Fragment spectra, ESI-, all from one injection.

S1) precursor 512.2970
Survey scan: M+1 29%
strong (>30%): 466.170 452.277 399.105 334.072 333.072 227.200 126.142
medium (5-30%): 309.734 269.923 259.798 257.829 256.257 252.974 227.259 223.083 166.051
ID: LPC 14:0, C22H46NO7P, [M+HCOO]-; lysophosphatidylcholine by its class-specific fragments. tR 2.2 min. CE 35.
Peaks: 166.051 C8H8NO3-; 227.200 C14H27O2-; 452.277 C21H43NO7P- (C2H4O2 lost)

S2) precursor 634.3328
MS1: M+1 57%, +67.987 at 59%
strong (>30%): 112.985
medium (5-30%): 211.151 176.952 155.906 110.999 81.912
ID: Ion formula C28H54NNaO11P-; adduct and structure open. Another ion of the same compound would help confirm this. tR 2.4 min. CE 35.
Peaks: 112.985 C2H2NaO4-

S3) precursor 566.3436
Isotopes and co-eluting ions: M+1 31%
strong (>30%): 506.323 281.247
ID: Fragments are those of a lysophosphatidylcholine. Mass fits LPC 18:1, C26H52NO7P, as [M+HCOO]-. Double-bond position and branching are not determined. tR 2.3 min. CE 35.
Peaks: 281.247 C18H33O2-; 506.323 C25H49NO7P- (C2H4O2 lost)

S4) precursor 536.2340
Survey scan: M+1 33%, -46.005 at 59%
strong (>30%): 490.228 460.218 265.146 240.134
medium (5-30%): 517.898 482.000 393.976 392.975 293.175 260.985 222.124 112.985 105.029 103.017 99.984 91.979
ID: Ion formula C24H34N5O9-; adduct and structure open. tR 1.7 min. CE 35.
Peaks: 105.029 C2H5N2O3-; 222.124 C11H16N3O2-; 240.134 C11H18N3O3-; 460.218 C22H30N5O6- (C2H4O3 lost); 490.228 C23H32N5O7- (CH2O2 lost)

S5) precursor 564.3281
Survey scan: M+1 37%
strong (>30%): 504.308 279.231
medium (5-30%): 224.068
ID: Fragments are those of a lysophosphatidylcholine. Mass fits LPC 18:2, C26H50NO7P, as [M+HCOO]-. tR 2.3 min. CE 35.
Peaks: 224.068 C7H15NO5P-; 279.231 C18H31O2-; 504.308 C25H47NO7P- (C2H4O2 lost)

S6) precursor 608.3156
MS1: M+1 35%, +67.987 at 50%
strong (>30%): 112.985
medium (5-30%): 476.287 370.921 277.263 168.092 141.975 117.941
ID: Ion formula C26H52NNaO11P-; adduct and structure open. Another ion of the same compound would help confirm this. tR 2.5 min. CE 35.
Peaks: 112.985 C2H2NaO4-; 141.975 C2HNNaO5-

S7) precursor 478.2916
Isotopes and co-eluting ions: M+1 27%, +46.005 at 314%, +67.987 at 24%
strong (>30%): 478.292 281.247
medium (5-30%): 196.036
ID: [M-H]- of LPE 18:1, C23H46NO7P (rule-based lipid annotation). tR 2.4 min. CE 35.
Peaks: 196.036 C5H11NO5P-; 281.247 C18H33O2-; 478.292 precursor

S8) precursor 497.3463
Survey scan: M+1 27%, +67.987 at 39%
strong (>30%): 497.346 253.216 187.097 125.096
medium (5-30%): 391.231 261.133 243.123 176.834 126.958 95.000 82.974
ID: Ion formula C28H49O7-; adduct and structure open. tR 2.3 min. CE 35.
Peaks: 125.096 C8H13O-; 187.097 C9H15O4-; 243.123 C12H19O5-; 253.216 C16H29O2-; 261.133 C12H21O6-; 497.346 precursor

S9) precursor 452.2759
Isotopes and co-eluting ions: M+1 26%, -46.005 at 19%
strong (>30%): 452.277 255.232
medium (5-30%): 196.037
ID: Ion formula C21H43NO7P-; adduct and structure open. tR 2.4 min. CE 35.
Peaks: 196.037 C5H11NO5P-; 255.232 C16H31O2-; 452.277 precursor

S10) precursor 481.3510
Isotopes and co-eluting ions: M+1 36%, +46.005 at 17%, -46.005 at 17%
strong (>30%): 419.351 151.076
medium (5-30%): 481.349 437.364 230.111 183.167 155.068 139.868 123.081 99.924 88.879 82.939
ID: Ion formula C28H49O6-; adduct and structure open. tR 2.2 min. CE 35.
Peaks: 123.081 C8H11O-; 151.076 C9H11O2-; 419.351 C27H47O3- (CH2O3 lost); 437.364 C27H49O4- (CO2 lost); 481.349 precursor

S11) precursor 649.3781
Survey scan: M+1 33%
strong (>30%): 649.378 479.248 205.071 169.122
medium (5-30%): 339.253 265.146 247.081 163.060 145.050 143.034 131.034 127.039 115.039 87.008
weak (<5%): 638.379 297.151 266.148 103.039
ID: Ion formula C32H57O13-; adduct and structure open. tR 1.7 min. CE 35.
Peaks: 87.008 C3H3O3-; 103.039 C4H7O3-; 115.039 C5H7O3-; 127.039 C6H7O3-; 131.034 C5H7O4-; 143.034 C6H7O4-; 145.050 C6H9O4-; 163.060 C6H11O5-; 169.122 C10H17O2-; 205.071 C8H13O6-; 247.081 C10H15O7-; 297.151 C19H21O3-; 339.253 C20H35O4-; 479.248 C22H39O11-; 649.378 precursor

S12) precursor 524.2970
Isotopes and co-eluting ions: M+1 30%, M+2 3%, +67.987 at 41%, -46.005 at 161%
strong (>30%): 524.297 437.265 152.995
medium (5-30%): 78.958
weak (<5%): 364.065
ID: Ion formula C24H47NO9P-; adduct and structure open. Likely class: Glycerophospholipids. tR 2.5 min. CE 35.
Peaks: 78.958 O3P-; 152.995 C3H6O5P-; 437.265 C21H42O7P- (C3H5NO2 lost); 524.297 precursor

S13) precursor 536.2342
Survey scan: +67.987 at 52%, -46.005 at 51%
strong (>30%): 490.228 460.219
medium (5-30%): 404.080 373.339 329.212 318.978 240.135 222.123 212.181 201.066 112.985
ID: Ion formula C24H34N5O9-; adduct and structure open. tR 1.6 min. CE 35.
Peaks: 201.066 C11H9N2O2-; 222.123 C11H16N3O2-; 240.135 C11H18N3O3-; 329.212 C21H29O3-; 460.219 C22H30N5O6- (C2H4O3 lost); 490.228 C23H32N5O7- (CH2O2 lost)

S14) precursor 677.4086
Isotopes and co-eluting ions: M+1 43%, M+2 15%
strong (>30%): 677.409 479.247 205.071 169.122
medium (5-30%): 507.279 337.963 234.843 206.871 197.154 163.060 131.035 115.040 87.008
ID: Ion formula C34H61O13-; adduct and structure open. tR 2.0 min. CE 35.
Peaks: 87.008 C3H3O3-; 115.040 C5H7O3-; 131.035 C5H7O4-; 163.060 C6H11O5-; 169.122 C10H17O2-; 197.154 C12H21O2-; 205.071 C8H13O6-; 479.247 C22H39O11-; 507.279 C24H43O11-; 677.409 precursor

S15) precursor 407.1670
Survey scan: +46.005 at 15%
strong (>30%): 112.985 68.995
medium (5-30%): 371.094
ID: No annotation. tR 1.7 min. CE 35.

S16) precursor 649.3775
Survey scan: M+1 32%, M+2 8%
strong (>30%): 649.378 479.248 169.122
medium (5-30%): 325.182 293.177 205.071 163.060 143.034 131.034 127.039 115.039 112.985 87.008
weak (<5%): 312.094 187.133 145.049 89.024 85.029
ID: Ion formula C32H57O13-; adduct and structure open. tR 1.9 min. CE 35.
Peaks: 85.029 C4H5O2-; 87.008 C3H3O3-; 89.024 C3H5O3-; 115.039 C5H7O3-; 127.039 C6H7O3-; 131.034 C5H7O4-; 143.034 C6H7O4-; 145.049 C6H9O4-; 163.060 C6H11O5-; 169.122 C10H17O2-; 187.133 C10H19O3-; 205.071 C8H13O6-; 293.177 C17H25O4-; 479.248 C22H39O11-; 649.378 precursor

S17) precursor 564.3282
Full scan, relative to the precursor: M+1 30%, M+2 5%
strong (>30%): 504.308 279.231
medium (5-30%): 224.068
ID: Fragments are those of a lysophosphatidylcholine. Mass fits LPC 18:2, C26H50NO7P, as [M+HCOO]-. Double-bond position and branching are not determined. tR 2.3 min. CE 35.
Peaks: 224.068 C7H15NO5P-; 279.231 C18H31O2-; 504.308 C25H47NO7P- (C2H4O2 lost)

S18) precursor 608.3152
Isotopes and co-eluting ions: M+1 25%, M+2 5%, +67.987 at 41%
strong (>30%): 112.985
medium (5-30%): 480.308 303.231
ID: Ion formula C26H52NNaO11P-; adduct and structure open. Another ion of the same compound would help confirm this. tR 2.5 min. CE 35.
Peaks: 112.985 C2H2NaO4-

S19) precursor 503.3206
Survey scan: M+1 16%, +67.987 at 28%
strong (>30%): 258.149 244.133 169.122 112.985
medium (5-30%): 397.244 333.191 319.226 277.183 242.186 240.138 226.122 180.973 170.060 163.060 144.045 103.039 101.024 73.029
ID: Ion formula C26H47O9-; adduct and structure open. tR 1.8 min. CE 35.
Peaks: 73.029 C3H5O2-; 101.024 C4H5O3-; 103.039 C4H7O3-; 163.060 C6H11O5-; 169.122 C10H17O2-; 333.191 C16H29O7-; 397.244 C18H37O9-

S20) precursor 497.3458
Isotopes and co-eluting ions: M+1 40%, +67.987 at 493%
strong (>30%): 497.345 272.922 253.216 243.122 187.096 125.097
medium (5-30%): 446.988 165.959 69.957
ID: Ion formula C28H49O7-; adduct and structure open. tR 2.3 min. CE 35.
Peaks: 125.097 C8H13O-; 187.096 C9H15O4-; 243.122 C12H19O5-; 253.216 C16H29O2-; 497.345 precursor

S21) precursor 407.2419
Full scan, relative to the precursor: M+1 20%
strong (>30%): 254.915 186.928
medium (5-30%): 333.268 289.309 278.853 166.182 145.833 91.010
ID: No annotation. tR 2.3 min. CE 35.

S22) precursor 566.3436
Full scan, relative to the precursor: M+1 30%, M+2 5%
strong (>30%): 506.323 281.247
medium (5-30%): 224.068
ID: Fragments are those of a lysophosphatidylcholine. Mass fits LPC 18:1, C26H52NO7P, as [M+HCOO]-. tR 2.5 min. CE 35.
Peaks: 224.068 C7H15NO5P-; 281.247 C18H33O2-; 506.323 C25H49NO7P- (C2H4O2 lost)

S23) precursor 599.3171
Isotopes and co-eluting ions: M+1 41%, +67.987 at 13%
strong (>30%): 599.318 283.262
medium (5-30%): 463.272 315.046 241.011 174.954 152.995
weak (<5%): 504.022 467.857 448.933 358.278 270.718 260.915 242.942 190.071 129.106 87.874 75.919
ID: Fragments are those of a lysophosphatidylinositol. Mass fits LPI 18:0, C27H53O12P, as [M-H]-. Branching and the place of the chain on the backbone are not determined. tR 2.2 min. CE 35.
Peaks: 152.995 C3H6O5P-; 241.011 C6H10O8P-; 283.262 C18H35O2-; 463.272 C26H39O7-; 599.318 precursor

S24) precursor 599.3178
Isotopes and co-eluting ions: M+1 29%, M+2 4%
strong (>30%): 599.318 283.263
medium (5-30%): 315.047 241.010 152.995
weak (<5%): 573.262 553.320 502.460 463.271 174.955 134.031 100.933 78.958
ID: LPI 18:0, C27H53O12P, [M-H]-; lysophosphatidylinositol by its class-specific fragments. The spectrum gives chain length, not branching or attachment site. tR 2.3 min. CE 35.
Peaks: 78.958 O3P-; 152.995 C3H6O5P-; 241.010 C6H10O8P-; 283.263 C18H35O2-; 463.271 C26H39O7-; 599.318 precursor

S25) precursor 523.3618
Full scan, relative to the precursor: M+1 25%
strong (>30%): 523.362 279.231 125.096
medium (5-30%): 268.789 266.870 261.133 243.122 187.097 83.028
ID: Ion formula C30H51O7-; adduct and structure open. Likely class: Glycerolipids. tR 2.4 min. CE 35.
Peaks: 125.096 C8H13O-; 187.097 C9H15O4-; 243.122 C12H19O5-; 261.133 C12H21O6-; 279.231 C18H31O2-; 523.362 precursor

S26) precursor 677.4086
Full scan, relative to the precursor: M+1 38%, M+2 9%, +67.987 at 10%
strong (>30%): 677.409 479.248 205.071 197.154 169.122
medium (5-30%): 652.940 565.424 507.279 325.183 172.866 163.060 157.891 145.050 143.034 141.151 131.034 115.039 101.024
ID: Ion formula C34H61O13-; adduct and structure open. tR 1.9 min. CE 35.
Peaks: 101.024 C4H5O3-; 115.039 C5H7O3-; 131.034 C5H7O4-; 143.034 C6H7O4-; 145.050 C6H9O4-; 163.060 C6H11O5-; 169.122 C10H17O2-; 197.154 C12H21O2-; 205.071 C8H13O6-; 325.183 C14H29O8-; 479.248 C22H39O11-; 507.279 C24H43O11-; 677.409 precursor

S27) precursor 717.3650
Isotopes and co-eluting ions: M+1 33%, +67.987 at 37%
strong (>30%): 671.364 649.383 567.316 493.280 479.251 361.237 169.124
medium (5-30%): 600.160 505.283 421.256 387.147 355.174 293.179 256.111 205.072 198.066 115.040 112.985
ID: Likely formula C32H58O13 ([M-H+HCOONa]-, ion C33H58NaO15-). Another ion of the same compound would help confirm this. tR 1.9 min. CE 35.
Peaks: 112.985 C2H2NaO4-; 115.040 C5H7O3-; 169.124 C10H17O2-; 205.072 C8H13O6-; 479.251 C22H39O11-; 493.280 C25H42NaO8-; 505.283 C21H45O13-; 649.383 C32H57O13- (CHNaO2 lost); 671.364 C32H56NaO13- (CH2O2 lost)

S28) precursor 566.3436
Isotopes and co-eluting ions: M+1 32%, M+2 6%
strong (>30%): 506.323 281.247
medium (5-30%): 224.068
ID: Level 3: LPC 18:1 | C26H52NO7P | [M+HCOO]-. tR 2.4 min. CE 35.
Peaks: 224.068 C7H15NO5P-; 281.247 C18H33O2-; 506.323 C25H49NO7P- (C2H4O2 lost)

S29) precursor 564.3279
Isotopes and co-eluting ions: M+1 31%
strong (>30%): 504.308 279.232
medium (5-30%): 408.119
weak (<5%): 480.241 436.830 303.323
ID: Fragments are those of a lysophosphatidylcholine. Mass fits LPC 18:2, C26H50NO7P, as [M+HCOO]-. The chain is known only by its carbons and double bonds. tR 2.2 min. CE 35.
Peaks: 279.232 C18H31O2-; 504.308 C25H47NO7P- (C2H4O2 lost)

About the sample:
Source: Homo sapiens
Acquired on: Obitrap ID-X Tribrid
Decomposition stage: Fresh
Time: 2-10 days (fresh, pre-placement)
Clinical group: deceased body donor
Material: tibial bone
Method: HILIC, negative ESI, metabolomics
Data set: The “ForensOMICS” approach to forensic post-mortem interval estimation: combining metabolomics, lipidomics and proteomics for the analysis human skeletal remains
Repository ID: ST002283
